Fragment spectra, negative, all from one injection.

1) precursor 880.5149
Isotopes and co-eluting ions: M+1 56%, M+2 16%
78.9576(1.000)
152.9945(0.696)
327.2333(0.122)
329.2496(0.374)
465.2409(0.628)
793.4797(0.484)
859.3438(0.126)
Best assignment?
Level 3: PS 22:5_22:6 | C50H76NO10P | [M-H]-. tR 4.3 min. Collision energy 40.
Annotated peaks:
327.2333 C22H31O2-
465.2409 C25H38O6P-
793.4797 C47H70O8P- (loss of C3H5NO2)

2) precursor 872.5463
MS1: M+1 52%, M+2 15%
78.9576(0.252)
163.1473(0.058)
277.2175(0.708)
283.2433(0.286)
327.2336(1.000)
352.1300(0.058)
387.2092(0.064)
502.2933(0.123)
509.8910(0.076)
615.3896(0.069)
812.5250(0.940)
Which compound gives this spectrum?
Lipid: PC 18:3_22:6 (C48H78NO8P, [M+HCOO]-). tR 4.5 min. Collision energy 40.
Annotated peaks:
277.2175 C18H29O2-
283.2433 C21H31-
327.2336 C22H31O2-
387.2092 C23H32O3P-
502.2933 C25H45NO7P-
812.5250 C47H75NO8P- (loss of C2H4O2)

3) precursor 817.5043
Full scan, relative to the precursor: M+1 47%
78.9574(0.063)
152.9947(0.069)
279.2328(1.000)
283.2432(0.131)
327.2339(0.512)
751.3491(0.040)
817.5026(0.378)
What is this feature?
PG 18:2_22:6, C46H75O10P, [M-H]-; phosphatidylglycerol (or its isomer BMP) by its class-specific fragments. tR 3.9 min. Collision energy 40.
Annotated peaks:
279.2328 C18H31O2-
283.2432 C21H31-
817.5026 C46H74O10P- (precursor)

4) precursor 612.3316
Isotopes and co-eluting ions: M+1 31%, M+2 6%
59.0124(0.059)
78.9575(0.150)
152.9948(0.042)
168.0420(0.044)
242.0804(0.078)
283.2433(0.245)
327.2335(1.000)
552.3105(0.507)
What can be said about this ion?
Lipid: LPC 22:6 (C30H50NO7P, [M+HCOO]-). tR 0.9 min. Collision energy 40.
Annotated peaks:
152.9948 C3H6O5P-
168.0420 C4H11NO4P-
242.0804 C7H17NO6P-
283.2433 C21H31-
327.2335 C22H31O2-
552.3105 C29H47NO7P- (loss of C2H4O2)

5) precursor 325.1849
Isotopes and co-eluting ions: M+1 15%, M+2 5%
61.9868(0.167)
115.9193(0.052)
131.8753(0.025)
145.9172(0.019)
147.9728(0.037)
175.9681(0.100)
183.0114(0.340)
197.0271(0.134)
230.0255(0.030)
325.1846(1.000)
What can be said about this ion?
Composition C18H29O3S-; not identified further. Class: Benzene and substituted derivatives. tR 0.8 min. Collision energy 40.
Annotated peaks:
183.0114 C8H7O3S- (loss of C10H22)
197.0271 C9H9O3S- (loss of C9H20)
325.1846 C18H29O3S- (precursor)

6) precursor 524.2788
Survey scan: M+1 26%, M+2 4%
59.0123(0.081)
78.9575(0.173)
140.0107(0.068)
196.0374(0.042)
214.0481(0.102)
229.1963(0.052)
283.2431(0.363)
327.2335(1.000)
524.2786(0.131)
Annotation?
Fragments are those of a lysophosphatidylethanolamine. Mass fits LPE 22:6, C27H44NO7P, as [M-H]-. tR 0.9 min. Collision energy 40.
Annotated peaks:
196.0374 C5H11NO5P-
214.0481 C5H13NO6P-
229.1963 C17H25-
283.2431 C21H31-
327.2335 C22H31O2- (loss of C5H12NO5P)
524.2786 C27H43NO7P- (precursor)

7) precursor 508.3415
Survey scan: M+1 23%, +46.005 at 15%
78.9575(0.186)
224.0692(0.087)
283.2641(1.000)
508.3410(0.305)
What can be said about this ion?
Ion C25H51NO7P-, likely [M-H]- of C25H52NO7P; structure open. Class: Glycerophospholipids. tR 1.7 min. Collision energy 40.
Candidates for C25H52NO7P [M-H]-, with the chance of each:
CCCCCCCCCCCCCCCCCC(=O)OCC(O)COP(=O)(O)OCCN(C)C (0.47)
something else (0.53)
Annotated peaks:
224.0692 C7H15NO5P-
283.2641 C18H35O2-
508.3410 C25H51NO7P- (precursor)

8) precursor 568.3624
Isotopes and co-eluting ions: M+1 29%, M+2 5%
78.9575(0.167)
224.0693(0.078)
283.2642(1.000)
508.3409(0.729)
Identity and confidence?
LPC 18:0, C26H54NO7P, [M+HCOO]-; lysophosphatidylcholine by its class-specific fragments. tR 1.9 min. Collision energy 40.
Annotated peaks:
224.0693 C7H15NO5P-
283.2642 C18H35O2-
508.3409 C25H51NO7P- (loss of C2H4O2)

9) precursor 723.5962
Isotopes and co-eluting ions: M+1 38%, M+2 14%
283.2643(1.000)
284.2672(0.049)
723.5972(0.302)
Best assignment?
No annotation. tR 3.0 min. Collision energy 40.

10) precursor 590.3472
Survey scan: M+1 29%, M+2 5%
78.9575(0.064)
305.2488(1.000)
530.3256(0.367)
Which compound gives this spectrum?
LPC 20:3, C28H52NO7P, [M+HCOO]-; lysophosphatidylcholine by its class-specific fragments. tR 1.1 min. Collision energy 40.
Annotated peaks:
305.2488 C20H33O2-
530.3256 C27H49NO7P- (loss of C2H4O2)

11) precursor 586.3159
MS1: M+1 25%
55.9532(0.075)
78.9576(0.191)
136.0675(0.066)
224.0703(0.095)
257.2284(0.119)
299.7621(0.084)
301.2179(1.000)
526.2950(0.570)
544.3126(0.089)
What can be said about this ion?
[M+HCOO]- of LPC 20:5, C28H48NO7P (rule-based lipid annotation). tR 0.8 min. Collision energy 40.
Annotated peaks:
301.2179 C20H29O2-
526.2950 C27H45NO7P- (loss of C2H4O2)

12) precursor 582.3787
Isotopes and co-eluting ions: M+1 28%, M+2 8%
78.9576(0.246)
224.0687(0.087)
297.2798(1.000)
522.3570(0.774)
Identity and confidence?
[M+HCOO]- of LPC 19:0, C27H56NO7P (rule-based lipid annotation). tR 2.1 min. Collision energy 40.
Annotated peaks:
224.0687 C7H15NO5P-
297.2798 C19H37O2-
522.3570 C26H53NO7P- (loss of C2H4O2)

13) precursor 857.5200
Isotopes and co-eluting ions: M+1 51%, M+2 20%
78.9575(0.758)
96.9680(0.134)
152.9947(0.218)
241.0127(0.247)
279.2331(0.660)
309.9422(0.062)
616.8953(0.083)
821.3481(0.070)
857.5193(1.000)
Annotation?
Level 3: PI 18:2_18:2 | C45H79O13P | [M-H]-. tR 4.6 min. Collision energy 40.
Annotated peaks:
279.2331 C18H31O2-
857.5193 C45H78O13P- (precursor)

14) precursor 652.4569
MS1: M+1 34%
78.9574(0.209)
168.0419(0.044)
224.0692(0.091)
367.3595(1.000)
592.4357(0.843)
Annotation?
Lipid: LPC 24:0 (C32H66NO7P, [M+HCOO]-). Branching and the place of the chain on the backbone are not determined. tR 4.7 min. Collision energy 40.
Annotated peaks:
224.0692 C7H15NO5P-
592.4357 C31H63NO7P- (loss of C2H4O2)

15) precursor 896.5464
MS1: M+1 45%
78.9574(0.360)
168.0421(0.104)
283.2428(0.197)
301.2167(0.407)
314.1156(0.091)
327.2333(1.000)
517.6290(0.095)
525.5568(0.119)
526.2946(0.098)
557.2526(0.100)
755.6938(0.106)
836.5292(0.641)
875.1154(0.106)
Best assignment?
Ion C51H79NO10P-, likely [M+HCOO]- of C50H78NO8P; structure open. Class: Glycerophospholipids. tR 4.3 min. Collision energy 40.
Annotated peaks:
168.0421 C4H11NO4P-
283.2428 C21H31-
301.2167 C20H29O2-
314.1156 C14H21NO5P-
327.2333 C22H31O2-
557.2526 C27H42O10P-

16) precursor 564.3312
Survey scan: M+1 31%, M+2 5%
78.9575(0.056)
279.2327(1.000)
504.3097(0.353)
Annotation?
Level 3: LPC 18:2 | C26H50NO7P | [M+HCOO]-. The chain is known only by its carbons and double bonds. tR 1.0 min. Collision energy 40.
Annotated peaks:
279.2327 C18H31O2-
504.3097 C25H47NO7P- (loss of C2H4O2)

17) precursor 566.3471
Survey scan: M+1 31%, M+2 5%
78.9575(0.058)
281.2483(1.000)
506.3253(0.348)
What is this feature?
Level 3: LPC 18:1 | C26H52NO7P | [M+HCOO]-. tR 1.2 min. Collision energy 40.
Annotated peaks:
281.2483 C18H33O2-
506.3253 C25H49NO7P- (loss of C2H4O2)

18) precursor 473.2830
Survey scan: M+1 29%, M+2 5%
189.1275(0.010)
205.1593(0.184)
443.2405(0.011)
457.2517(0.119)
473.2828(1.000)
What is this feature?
Ion C28H42O4P-, likely [M-H]- of C28H43O4P; structure open. tR 1.2 min. Collision energy 40.
Candidates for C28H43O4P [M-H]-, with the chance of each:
bis(2,4-ditert-butylphenyl) hydrogen phosphate, CC(C)(C)c1ccc(OP(=O)(O)Oc2ccc(C(C)(C)C)cc2C(C)(C)C)c(C(C)(C)C)c1 (0.44)
bis(3,5-ditert-butyl-4-hydroxyphenyl)phosphinic acid, CC(C)(C)c1cc(P(=O)(O)c2cc(C(C)(C)C)c(O)c(C(C)(C)C)c2)cc(C(C)(C)C)c1O (0.11)
bis(3,5-ditert-butylphenyl) hydrogen phosphate, CC(C)(C)c1cc(OP(=O)(O)Oc2cc(C(C)(C)C)cc(C(C)(C)C)c2)cc(C(C)(C)C)c1 (0.04)
something else (0.41)
Annotated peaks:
189.1275 C13H17O-
205.1593 C14H21O-
457.2517 C27H38O4P- (loss of CH4)
473.2828 C28H42O4P- (precursor)

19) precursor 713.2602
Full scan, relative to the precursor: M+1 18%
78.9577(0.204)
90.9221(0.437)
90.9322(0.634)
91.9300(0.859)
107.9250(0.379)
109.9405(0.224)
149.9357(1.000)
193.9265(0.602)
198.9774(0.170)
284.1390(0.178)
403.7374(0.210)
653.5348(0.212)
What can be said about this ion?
Unassigned. tR 1.0 min. Collision energy 40.

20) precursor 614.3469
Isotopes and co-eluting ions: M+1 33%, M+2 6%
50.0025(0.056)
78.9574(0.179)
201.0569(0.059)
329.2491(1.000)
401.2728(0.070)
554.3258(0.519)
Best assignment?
Fragments are those of a lysophosphatidylcholine. Mass fits LPC 22:5, C30H52NO7P, as [M+HCOO]-. tR 1.1 min. Collision energy 40.
Annotated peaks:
329.2491 C22H33O2-
554.3258 C29H49NO7P- (loss of C2H4O2)

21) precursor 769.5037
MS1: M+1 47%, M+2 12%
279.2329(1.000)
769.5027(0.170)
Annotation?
Lipid: PG 18:2_18:2 (C42H75O10P, [M-H]-). tR 4.2 min. Collision energy 40.
Annotated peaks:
279.2329 C18H31O2-
769.5027 C42H74O10P- (precursor)

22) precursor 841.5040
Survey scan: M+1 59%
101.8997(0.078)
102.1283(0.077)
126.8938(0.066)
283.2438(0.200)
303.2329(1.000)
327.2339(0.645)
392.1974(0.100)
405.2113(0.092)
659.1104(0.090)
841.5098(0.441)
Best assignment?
Ion C48H74O10P-, likely [M-H]- of C48H75O10P; structure open. Class: Glycerophospholipids. tR 3.8 min. Collision energy 40.
Annotated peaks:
283.2438 C21H31-
303.2329 C20H31O2-
841.5098 C48H74O10P- (precursor)

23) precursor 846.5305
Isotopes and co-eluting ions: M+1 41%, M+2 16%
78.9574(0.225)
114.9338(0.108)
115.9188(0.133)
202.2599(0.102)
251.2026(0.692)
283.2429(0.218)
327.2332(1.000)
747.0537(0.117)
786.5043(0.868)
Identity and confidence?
phosphatidylcholine; PC 16:2_22:6; C46H76NO8P; [M+HCOO]-. tR 4.3 min. Collision energy 40.
Annotated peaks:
283.2429 C21H31-
327.2332 C22H31O2-

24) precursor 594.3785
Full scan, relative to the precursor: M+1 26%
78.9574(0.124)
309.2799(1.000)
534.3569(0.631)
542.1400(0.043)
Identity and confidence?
lysophosphatidylcholine; LPC 20:1; C28H56NO7P; [M+HCOO]-. tR 1.8 min. Collision energy 40.
Annotated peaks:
309.2799 C20H37O2-
534.3569 C27H53NO7P- (loss of C2H4O2)

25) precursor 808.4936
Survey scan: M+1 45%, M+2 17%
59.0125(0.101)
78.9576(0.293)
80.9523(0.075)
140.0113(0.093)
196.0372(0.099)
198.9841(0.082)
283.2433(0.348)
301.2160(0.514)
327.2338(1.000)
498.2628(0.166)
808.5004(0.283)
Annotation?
Level 3: PE 20:5_22:6 | C47H72NO8P | [M-H]-. tR 4.6 min. Collision energy 40.
Annotated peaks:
140.0113 C2H7NO4P-
196.0372 C5H11NO5P-
283.2433 C21H31-
327.2338 C22H31O2-
498.2628 C25H41NO7P-
808.5004 C47H71NO8P- (precursor)

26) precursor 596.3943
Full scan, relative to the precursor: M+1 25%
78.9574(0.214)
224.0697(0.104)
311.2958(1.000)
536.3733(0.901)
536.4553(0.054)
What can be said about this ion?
Level 3: LPC 20:0 | C28H58NO7P | [M+HCOO]-. tR 2.6 min. Collision energy 40.
Annotated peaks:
224.0697 C7H15NO5P-
311.2958 C20H39O2-
536.3733 C27H55NO7P- (loss of C2H4O2)

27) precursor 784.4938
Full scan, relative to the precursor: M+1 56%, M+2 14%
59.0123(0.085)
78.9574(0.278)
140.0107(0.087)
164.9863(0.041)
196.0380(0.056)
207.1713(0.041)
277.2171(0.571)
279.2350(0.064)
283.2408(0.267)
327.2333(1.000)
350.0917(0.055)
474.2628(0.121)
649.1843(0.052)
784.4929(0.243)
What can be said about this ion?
Level 3: PE 18:3_22:6 | C45H72NO8P | [M-H]-. tR 4.7 min. Collision energy 40.
Annotated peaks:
196.0380 C5H11NO5P-
277.2171 C18H29O2-
327.2333 C22H31O2-
474.2628 C23H41NO7P-
784.4929 C45H71NO8P- (precursor)

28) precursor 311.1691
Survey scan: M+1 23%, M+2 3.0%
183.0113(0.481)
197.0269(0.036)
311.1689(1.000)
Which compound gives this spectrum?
Ion C17H27O3S-, likely [M-H]- of C17H28O3S; structure open. Class: Benzene and substituted derivatives. tR 0.8 min. Collision energy 40.
Candidates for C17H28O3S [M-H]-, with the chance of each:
4-undecan-3-ylbenzenesulfonic acid, CCCCCCCCC(CC)c1ccc(S(=O)(=O)O)cc1 (0.13)
4-undecan-6-ylbenzenesulfonic acid, CCCCCC(CCCCC)c1ccc(S(=O)(=O)O)cc1 (0.11)
C11-LAS, CCCCCCC(CCCC)c1ccc(S(=O)(=O)O)cc1 (0.07)
4-undecan-2-ylbenzenesulfonic acid, CCCCCCCCCC(C)c1ccc(S(=O)(=O)O)cc1 (0.07)
something else (0.62)
Annotated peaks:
183.0113 C8H7O3S- (loss of C9H20)
197.0269 C9H9O3S- (loss of C8H18)
311.1689 C17H27O3S- (precursor)

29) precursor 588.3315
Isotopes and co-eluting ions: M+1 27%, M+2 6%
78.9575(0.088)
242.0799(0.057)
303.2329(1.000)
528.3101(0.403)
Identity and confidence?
[M+HCOO]- of LPC 20:4, C28H50NO7P (rule-based lipid annotation). tR 0.9 min. Collision energy 40.
Annotated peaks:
242.0799 C7H17NO6P-
303.2329 C20H31O2-
528.3101 C27H47NO7P- (loss of C2H4O2)

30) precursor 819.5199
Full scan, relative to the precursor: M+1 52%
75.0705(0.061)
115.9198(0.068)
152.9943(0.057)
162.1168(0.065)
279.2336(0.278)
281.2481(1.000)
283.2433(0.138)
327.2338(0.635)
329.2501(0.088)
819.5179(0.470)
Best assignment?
Head-group and chain ions give phosphatidylglycerol (or its isomer BMP): PG 18:1_22:6, C46H77O10P, [M-H]-. tR 4.6 min. Collision energy 40.
Annotated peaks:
279.2336 C18H31O2-
281.2481 C18H33O2-
283.2433 C21H31-
819.5179 C46H76O10P- (precursor)

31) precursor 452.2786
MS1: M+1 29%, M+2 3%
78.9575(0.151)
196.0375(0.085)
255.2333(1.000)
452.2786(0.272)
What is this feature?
[M-H]- of LPE 16:0, C21H44NO7P (rule-based lipid annotation). tR 1.3 min. Collision energy 40.
Annotated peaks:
196.0375 C5H11NO5P-
255.2333 C16H31O2- (loss of C5H12NO5P)
452.2786 C21H43NO7P- (precursor)

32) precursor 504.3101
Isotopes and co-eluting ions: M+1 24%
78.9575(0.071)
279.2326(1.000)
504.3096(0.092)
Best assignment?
Ion C25H47NO7P-, likely [M-H]- of C25H48NO7P; structure open. Class: Glycerophospholipids. tR 1.0 min. Collision energy 40.
Candidates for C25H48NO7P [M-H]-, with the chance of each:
CCCCCC=CCC=CCCCCCCCC(=O)OCC(O)COP(=O)(O)OCCN(C)C (in silico) (0.13)
CCCCCC=CCC=CCCCCCCCC(=O)OC(CO)COP(=O)(O)OCCN(C)C (0.13)
something else (0.74)
Annotated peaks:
279.2326 C18H31O2-
504.3096 C25H47NO7P- (precursor)

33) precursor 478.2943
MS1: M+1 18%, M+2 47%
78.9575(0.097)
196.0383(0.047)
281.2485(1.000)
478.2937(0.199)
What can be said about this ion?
LPE 18:1, C23H46NO7P, [M-H]-; lysophosphatidylethanolamine by its class-specific fragments. tR 1.3 min. Collision energy 40.
Annotated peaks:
196.0383 C5H11NO5P-
281.2485 C18H33O2- (loss of C5H12NO5P)
478.2937 C23H45NO7P- (precursor)

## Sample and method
Organism or sample type: Mus musculus
MS platform: Thermo Q Exactive Plus Orbitrap
Preparation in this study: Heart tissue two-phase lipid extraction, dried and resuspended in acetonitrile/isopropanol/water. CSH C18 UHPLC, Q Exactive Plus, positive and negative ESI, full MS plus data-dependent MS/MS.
Sample: method: negative ion mode, reversed phase C18; material: heart; genotype: Fgf21 floxed control (wild type); time: 2 weeks post-surgery; treatment: transverse aortic constriction
Title: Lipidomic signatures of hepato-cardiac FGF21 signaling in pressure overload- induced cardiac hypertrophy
